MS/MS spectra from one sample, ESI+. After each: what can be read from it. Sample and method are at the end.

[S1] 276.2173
71.050 [12]
81.070 [5] (C6H9+)
90.977 [4]
95.086 [5] (C7H11+)
99.081 [4]
99.987 [5]
107.086 [14] (C8H11+)
109.101 [9]
125.096 [13] (C8H13O+)
135.117 [12]
137.097 [10] (C9H13O+)
163.112 [4] (C11H15O+)
177.164 [5]
187.149 [4]
205.159 [22] (C14H21O+)
223.170 [100] (C14H23O2+)
224.173 [10]
241.180 [17] (C14H25O3+)
-> Level 3: related to the [M+NH4]+ ion of a known compound, CC(C)(O)C1CC=C(CCO)C(O)C1, with +C3H6O (+58.0419 Da). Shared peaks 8, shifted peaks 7. Formula C14H26O4, [M+NH4]+. The formula is firmer than the structure. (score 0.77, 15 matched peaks). tR 3.2 min.

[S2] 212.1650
67.055 [31] (C5H7+)
69.070 [48] (C5H9+)
81.070 [60] (C6H9+)
83.086 [55] (C6H11+)
88.076 [44] (C4H10NO+)
88.953 [62]
93.070 [39] (C7H9+)
95.086 [26] (C7H11+)
97.101 [25] (C7H13+)
107.086 [32] (C8H11+)
121.102 [44] (C9H13+)
137.097 [27] (C9H13O+)
149.133 [100] (C11H17+)
159.117 [29] (C12H15+)
166.159 [92] (C11H20N+)
167.143 [26] (C11H19O+)
195.139 [31] (C12H19O2+)
212.165 [90] (precursor)
-> The ion is C12H22NO2+. (p = 0.98). tR 3.3 min.

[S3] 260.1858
57.034 [9] (C3H5O+)
58.066 [7]
73.065 [28] (C4H9O+)
81.070 [12] (C6H9+)
85.065 [7] (C5H9O+)
90.977 [61]
95.086 [9] (C7H11+)
97.065 [8] (C6H9O+)
107.086 [8] (C8H11+)
111.081 [7] (C7H11O+)
119.086 [11] (C9H11+)
161.133 [36] (C12H17+)
172.944 [7]
172.953 [11]
197.154 [58] (C12H21O2+)
198.158 [10]
225.149 [100] (C13H21O3+)
243.160 [7] (C13H23O4+)
-> C13H26NO4+; most likely C13H22O4 as [M+NH4]+. No structure assigned. (p = 0.95). tR 3.4 min.

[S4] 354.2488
57.034 [5] (C3H5O+)
59.050 [100] (C3H7O+)
87.044 [31] (C4H7O2+)
117.091 [25] (C6H13O2+)
175.133 [6] (C9H19O3+)
309.228 [4] (C15H33O6+)
-> C16H36NO7+; most likely C16H32O7 as [M+NH4]+. No structure assigned. (p = 0.98). tR 3.4 min.
Ranked candidates for C16H32O7 [M+NH4]+: CC(O)COC(C)COC(C)COC(C)COC(C)COC=O (in silico) 0.11; CC(COC(C)COC(C)COC(C)COC(C)CO)OC=O (in silico) 0.05; none of these 0.84

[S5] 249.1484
57.070 [4]
67.055 [9] (C5H7+)
81.070 [4]
105.034 [13] (C7H5O+)
109.102 [100] (C8H13+)
110.105 [9]
127.112 [5] (C8H15O+)
249.147 [11] (precursor)
-> Best ion formula, uncertain: C15H21O3+. (p = 0.85). tR 3.4 min.

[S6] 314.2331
60.081 [14] (C3H10N+)
69.070 [6] (C5H9+)
81.070 [7] (C6H9+)
85.029 [100] (C4H5O2+)
86.032 [7]
93.070 [3]
95.086 [2]
107.086 [2]
109.102 [5] (C8H13+)
111.117 [3]
144.102 [5] (C7H14NO2+)
153.128 [15] (C10H17O+)
255.159 [11] (C14H23O4+)
314.233 [40] (precursor)
-> [M+H]+ of CAR 10:1, C17H31NO4 (rule-based lipid annotation). The chain is known only by its carbons and double bonds. tR 3.5 min.

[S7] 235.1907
56.050 [2]
57.070 [7] (C4H9+)
69.070 [7]
85.101 [53] (C6H13+)
86.105 [4]
89.060 [100] (C4H9O2+)
90.063 [5]
102.055 [8]
107.070 [4] (C4H11O3+)
129.128 [2] (C8H17O+)
132.066 [2]
133.086 [14] (C6H13O3+)
151.097 [15] (C6H15O4+)
159.065 [13]
160.061 [2]
172.978 [4]
218.190 [4]
-> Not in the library, but it fragments like Tetraethyleneglycol monobutyl ether (CCCCOCCOCCOCCOCCO) offset by -15.9949 = -O. 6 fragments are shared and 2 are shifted. Likely C12H26O4, observed as [M+H]+. Reads as one oxygen fewer (a deoxy form). The scaffold is a hypothesis. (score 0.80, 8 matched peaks). tR 3.7 min.

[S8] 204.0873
60.045 [29] (C2H6NO+)
63.016 [6]
84.045 [40] (C4H6NO+)
85.029 [49] (C4H5O2+)
87.044 [81] (C4H7O2+)
96.044 [10] (C5H6NO+)
98.060 [15] (C5H8NO+)
119.891 [7]
123.081 [12]
126.055 [100] (C6H8NO2+)
127.039 [7] (C6H7O3+)
138.056 [82] (C7H8NO2+)
144.066 [18] (C6H10NO3+)
145.102 [9]
162.076 [8] (C6H12NO4+)
168.066 [9] (C8H10NO3+)
186.077 [13] (C8H12NO4+)
204.087 [9] (precursor)
-> The ion is C8H14NO5+. Likely class: Organooxygen compounds. Possibly formed in the source. (p = 1.00). tR 3.9 min.

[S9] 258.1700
69.070 [5] (C5H9+)
80.948 [5]
81.070 [10] (C6H9+)
95.086 [22] (C7H11+)
97.101 [6] (C7H13+)
109.101 [11] (C8H13+)
113.060 [10] (C6H9O2+)
121.102 [5] (C9H13+)
133.102 [4] (C10H13+)
135.117 [19] (C10H15+)
145.102 [10] (C11H13+)
163.112 [34] (C11H15O+)
176.152 [4]
181.123 [4] (C11H17O2+)
223.169 [11]
227.128 [100] (C12H19O4+)
228.132 [13]
241.144 [13] (C13H21O4+)
-> The ion is C13H24NO4+. (p = 1.00). tR 4.2 min.

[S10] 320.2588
57.070 [3] (C4H9+)
58.066 [2] (C3H8N+)
69.070 [2] (C5H9+)
71.050 [3] (C4H7O+)
80.948 [9]
90.977 [3]
91.963 [2]
93.016 [2]
93.070 [2] (C7H9+)
96.081 [2] (C6H10N+)
184.890 [5]
219.880 [2]
257.292 [3]
302.248 [27] (C20H32NO+)
303.252 [9]
304.228 [3] (C19H30NO2+)
320.258 [100] (precursor)
-> The ion is C20H34NO2+. (p = 0.99). tR 4.3 min.

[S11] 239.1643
55.055 [45] (C4H7+)
57.070 [77] (C4H9+)
60.045 [49]
67.055 [40] (C5H7+)
69.070 [100] (C5H9+)
71.049 [34] (C4H7O+)
81.070 [53] (C6H9+)
83.086 [99] (C6H11+)
85.101 [33] (C6H13+)
95.086 [59] (C7H11+)
97.101 [68] (C7H13+)
105.070 [39] (C8H9+)
107.086 [38] (C8H11+)
109.101 [55] (C8H13+)
111.117 [64] (C8H15+)
135.117 [40] (C10H15+)
198.223 [76]
239.164 [50] (precursor)
-> The ion is C14H23O3+. (p = 0.98). tR 4.3 min.

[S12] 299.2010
57.070 [5] (C4H9+)
58.066 [10]
69.070 [5] (C5H9+)
81.070 [5] (C6H9+)
83.086 [5] (C6H11+)
95.086 [9] (C7H11+)
97.101 [6] (C7H13+)
109.101 [7] (C8H13+)
119.086 [5] (C9H11+)
121.102 [5] (C9H13+)
131.086 [5] (C10H11+)
135.117 [2] (C10H15+)
140.144 [5]
145.102 [55] (C11H13+)
146.105 [5]
171.117 [3] (C13H15+)
253.195 [3] (C19H25+)
299.201 [100] (precursor)
-> The ion is C20H27O2+. (p = 1.00). tR 4.5 min.

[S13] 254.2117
55.055 [36] (C4H7+)
57.070 [39] (C4H9+)
60.045 [33]
67.055 [41] (C5H7+)
69.070 [100] (C5H9+)
71.086 [33] (C5H11+)
81.070 [81] (C6H9+)
83.086 [69] (C6H11+)
95.086 [85] (C7H11+)
97.101 [67] (C7H13+)
100.112 [28]
109.101 [58] (C8H13+)
111.117 [34] (C8H15+)
121.102 [25] (C9H13+)
135.117 [42] (C10H15+)
155.107 [26] (C9H15O2+)
212.238 [80]
237.185 [69] (C15H25O2+)
-> The ion is C15H28NO2+. (p = 0.99). tR 4.6 min.

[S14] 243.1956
55.055 [16] (C4H7+)
67.055 [15] (C5H7+)
69.070 [38] (C5H9+)
81.070 [44] (C6H9+)
83.086 [44] (C6H11+)
95.086 [100] (C7H11+)
97.101 [33] (C7H13+)
107.086 [18] (C8H11+)
109.101 [67] (C8H13+)
121.101 [18] (C9H13+)
123.117 [31] (C9H15+)
135.117 [16]
149.133 [24] (C11H17+)
151.148 [29] (C11H19+)
189.165 [15] (C14H21+)
191.180 [56]
227.201 [40]
243.196 [54] (precursor)
-> The ion is C14H27O3+. (p = 0.99). tR 4.8 min.

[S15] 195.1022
72.937 [14]
83.930 [7]
95.049 [75] (C6H7O+)
96.053 [6]
113.964 [95]
118.943 [6]
119.951 [7]
121.029 [6] (C7H5O2+)
123.081 [12] (C8H11O+)
125.965 [6]
131.975 [51]
149.060 [22] (C9H9O2+)
149.962 [13]
154.990 [7]
167.071 [100] (C9H11O3+)
168.074 [11]
172.978 [11]
195.102 [6] (precursor)
-> C11H15O3+; most likely C11H14O3 as [M+H]+. No structure assigned. (p = 0.96). tR 4.8 min.
Ranked candidates for C11H14O3 [M+H]+: Ethyl 4-ethoxybenzoate, CCOC(=O)c1ccc(OCC)cc1 0.46; none of these 0.54

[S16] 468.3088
60.081 [4] (C3H10N+)
86.097 [18] (C5H12N+)
104.107 [83] (C5H14NO+)
105.111 [4]
125.000 [5] (C2H6O4P+)
184.074 [100] (C5H15NO4P+)
185.077 [6]
285.242 [3]
450.299 [5] (C22H45NO6P+)
468.308 [12] (precursor)
-> Level 3: LPC 14:0 | C22H46NO7P | [M+H]+. The spectrum gives chain length, not branching or attachment site. tR 4.8 min.

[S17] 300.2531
57.070 [33] (C4H9+)
58.066 [31]
67.055 [33] (C5H7+)
69.070 [31] (C5H9+)
71.050 [28] (C4H7O+)
81.070 [81] (C6H9+)
83.086 [51] (C6H11+)
85.065 [23] (C5H9O+)
93.070 [23] (C7H9+)
95.086 [93] (C7H11+)
97.101 [34] (C7H13+)
109.101 [56] (C8H13+)
121.102 [29] (C9H13+)
123.117 [27] (C9H15+)
135.117 [23] (C10H15+)
147.117 [23] (C11H15+)
161.133 [25] (C12H17+)
265.216 [100] (C17H29O2+)
-> Best ion formula, uncertain: C17H34NO3+. (p = 0.78). tR 4.9 min.

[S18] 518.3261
60.081 [6] (C3H10N+)
86.097 [17] (C5H12N+)
104.107 [66] (C5H14NO+)
105.110 [3]
125.000 [7] (C2H6O4P+)
184.074 [100] (C5H15NO4P+)
185.078 [4]
518.325 [4] (precursor)
-> [M+H]+ of LPC 18:3, C26H48NO7P (rule-based lipid annotation). The chain is known only by its carbons and double bonds. tR 4.9 min.

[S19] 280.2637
55.055 [22] (C4H7+)
57.070 [24] (C4H9+)
67.055 [35] (C5H7+)
69.070 [37] (C5H9+)
81.070 [72] (C6H9+)
83.086 [44] (C6H11+)
93.070 [22] (C7H9+)
95.086 [100] (C7H11+)
97.101 [29] (C7H13+)
107.086 [22] (C8H11+)
109.101 [61] (C8H13+)
121.102 [22] (C9H13+)
123.117 [34] (C9H15+)
133.065 [32]
133.102 [19] (C10H13+)
135.117 [18] (C10H15+)
245.227 [30] (C18H29+)
263.237 [28] (C18H31O+)
-> The ion is C18H34NO+. Likely class: Fatty Acyls. (p = 1.00). tR 5.0 min.

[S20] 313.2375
57.070 [26] (C4H9+)
67.055 [20] (C5H7+)
69.070 [14] (C5H9+)
71.086 [23] (C5H11+)
81.070 [30] (C6H9+)
93.070 [15] (C7H9+)
95.086 [39] (C7H11+)
107.086 [25] (C8H11+)
109.101 [27] (C8H13+)
121.101 [22] (C9H13+)
133.102 [14] (C10H13+)
135.117 [18] (C10H15+)
149.060 [21]
277.216 [68] (C18H29O2+)
278.220 [15]
279.232 [37]
295.227 [100] (C18H31O3+)
296.231 [22]
-> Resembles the [M+H-H2O]+ spectrum of FA 18:2;O3 (m/z 311.2217); the precursor differs by +H2. (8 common, 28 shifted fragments) That gives C18H33O4+. The formula is firmer than the structure. tR 5.0 min.

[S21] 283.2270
57.070 [43] (C4H9+)
60.045 [23]
67.055 [42] (C5H7+)
69.070 [63] (C5H9+)
71.086 [26] (C5H11+)
81.070 [78] (C6H9+)
83.086 [55] (C6H11+)
93.070 [33] (C7H9+)
95.086 [100] (C7H11+)
97.101 [34] (C7H13+)
107.086 [35] (C8H11+)
109.101 [72] (C8H13+)
121.101 [37] (C9H13+)
123.117 [22] (C9H15+)
135.117 [55] (C10H15+)
149.133 [27] (C11H17+)
247.242 [21]
265.216 [77] (C17H29O2+)
-> The ion is C17H31O3+. (p = 0.98). tR 5.1 min.

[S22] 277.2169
57.070 [25] (C4H9+)
67.055 [47] (C5H7+)
71.086 [19] (C5H11+)
81.070 [54] (C6H9+)
93.070 [45] (C7H9+)
95.086 [61] (C7H11+)
105.070 [17] (C8H9+)
107.086 [23] (C8H11+)
109.101 [38] (C8H13+)
121.102 [33] (C9H13+)
123.117 [30] (C9H15+)
133.102 [20] (C10H13+)
135.117 [23] (C10H15+)
147.117 [21] (C11H15+)
149.133 [20] (C11H17+)
231.211 [22] (C17H27+)
249.221 [35] (C17H29O+)
277.217 [100] (precursor)
-> The ion is C18H29O2+. Likely class: Fatty Acyls. (p = 1.00) Possibly an in-source product of S20. tR 5.1 min.

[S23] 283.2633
57.070 [42] (C4H9+)
67.055 [44] (C5H7+)
69.070 [47] (C5H9+)
71.086 [27] (C5H11+)
81.070 [81] (C6H9+)
83.086 [40] (C6H11+)
93.070 [36] (C7H9+)
95.086 [100] (C7H11+)
97.101 [22] (C7H13+)
107.086 [30] (C8H11+)
109.101 [72] (C8H13+)
121.102 [43] (C9H13+)
123.117 [26] (C9H15+)
135.117 [64] (C10H15+)
149.133 [32] (C11H17+)
243.136 [29]
247.242 [33] (C18H31+)
265.217 [56]
-> C18H35O2+; most likely C18H34O2 as [M+H]+. No structure assigned. (p = 0.78). tR 5.1 min.

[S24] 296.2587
57.070 [92] (C4H9+)
67.055 [39] (C5H7+)
69.070 [44] (C5H9+)
71.086 [29] (C5H11+)
81.070 [63] (C6H9+)
83.086 [42] (C6H11+)
93.070 [20] (C7H9+)
95.086 [71] (C7H11+)
97.101 [30] (C7H13+)
107.086 [19] (C8H11+)
109.101 [53] (C8H13+)
121.102 [26] (C9H13+)
123.117 [25] (C9H15+)
127.112 [56] (C8H15O+)
135.117 [37] (C10H15+)
169.123 [26] (C10H17O2+)
261.221 [22] (C18H29O+)
279.232 [100] (C18H31O2+)
-> The ion is C18H34NO2+. (p = 1.00). tR 5.1 min.

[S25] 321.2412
57.070 [5] (C4H9+)
67.055 [5] (C5H7+)
69.070 [6] (C5H9+)
81.070 [9] (C6H9+)
93.070 [7] (C7H9+)
95.086 [10] (C7H11+)
107.086 [11] (C8H11+)
109.102 [15] (C8H13+)
121.102 [10] (C9H13+)
123.117 [12] (C9H15+)
135.117 [7] (C10H15+)
147.117 [5] (C11H15+)
149.133 [39] (C11H17+)
257.227 [6] (C19H29+)
285.221 [7] (C20H29O+)
303.232 [20] (C20H31O2+)
304.236 [6]
321.241 [100] (precursor)
-> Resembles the [M+H]+ spectrum of 7-ethenyl-1,4a,7-trimethyl-3,4,4b,5,6,9,10,10a-octahydro-2H-phenanthrene-1-carboxylic acid (C=CC1(C)C=C2CCC3C(C)(C(=O)O)CCCC3(C)C2CC1, m/z 303.2319); the precursor differs by +H2O. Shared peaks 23, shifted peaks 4. That gives C20H33O3+. Treat the relationship as a lead only. tR 5.1 min.

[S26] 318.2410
57.070 [2] (C4H9+)
60.045 [2] (C2H6NO+)
69.070 [2] (C5H9+)
71.049 [2] (C4H7O+)
71.086 [1] (C5H11+)
79.054 [1] (C6H7+)
81.070 [3] (C6H9+)
83.086 [1] (C6H11+)
93.070 [2] (C7H9+)
95.049 [2] (C6H7O+)
95.086 [2] (C7H11+)
99.044 [1] (C5H7O2+)
107.086 [2] (C8H11+)
109.101 [2] (C8H13+)
121.102 [2] (C9H13+)
155.070 [3]
254.248 [1] (C16H32NO+)
318.241 [100] (precursor)
-> The ion is C18H33NNaO2+. This ion alone may not settle the call. (p = 0.93). tR 5.2 min.

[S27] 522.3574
60.081 [3]
86.097 [12] (C5H12N+)
104.107 [25] (C5H14NO+)
125.000 [5] (C2H6O4P+)
184.074 [100] (C5H15NO4P+)
185.077 [5]
-> lysophosphatidylcholine; LPC 18:1; C26H52NO7P; [M+H]+. Double-bond position and branching are not determined. tR 5.2 min.

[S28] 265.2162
57.070 [58] (C4H9+)
67.055 [39] (C5H7+)
69.070 [28] (C5H9+)
71.049 [21] (C4H7O+)
71.086 [39] (C5H11+)
81.070 [66] (C6H9+)
83.086 [20] (C6H11+)
93.070 [23] (C7H9+)
95.086 [50] (C7H11+)
98.984 [99]
99.044 [21] (C5H7O2+)
109.065 [100] (C7H9O+)
109.101 [23] (C8H13+)
121.102 [27] (C9H13+)
123.117 [21] (C9H15+)
141.128 [22] (C9H17O+)
207.175 [76] (C14H23O+)
265.216 [66] (precursor)
-> The ion is C17H29O2+. (p = 1.00). tR 5.2 min.

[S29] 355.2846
55.055 [30] (C4H7+)
57.070 [68] (C4H9+)
67.055 [37] (C5H7+)
69.070 [73] (C5H9+)
71.086 [38] (C5H11+)
81.070 [83] (C6H9+)
83.086 [73] (C6H11+)
85.101 [62] (C6H13+)
95.086 [100] (C7H11+)
97.101 [80] (C7H13+)
109.101 [65] (C8H13+)
111.117 [37] (C8H15+)
113.096 [47] (C7H13O+)
121.102 [24] (C9H13+)
123.117 [34] (C9H15+)
299.258 [29]
320.256 [77]
355.284 [79] (precursor)
-> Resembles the [M+H]+ spectrum of MG 16:1 (m/z 329.2686); the precursor differs by +C2H2. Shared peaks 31, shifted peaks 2. So [M+H]+ of C21H38O4. Likely change: C2H2 more (two carbons and a double bond). The link is tentative. tR 5.3 min.

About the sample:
Source: Mus musculus
Instrument: Q Exactive
Study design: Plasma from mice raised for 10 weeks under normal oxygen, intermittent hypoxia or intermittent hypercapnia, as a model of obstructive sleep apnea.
Time: 10 weeks
Material: blood plasma
Dataset: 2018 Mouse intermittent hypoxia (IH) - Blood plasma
Tags: intermittent hypoxia, Blood plasma
MassIVE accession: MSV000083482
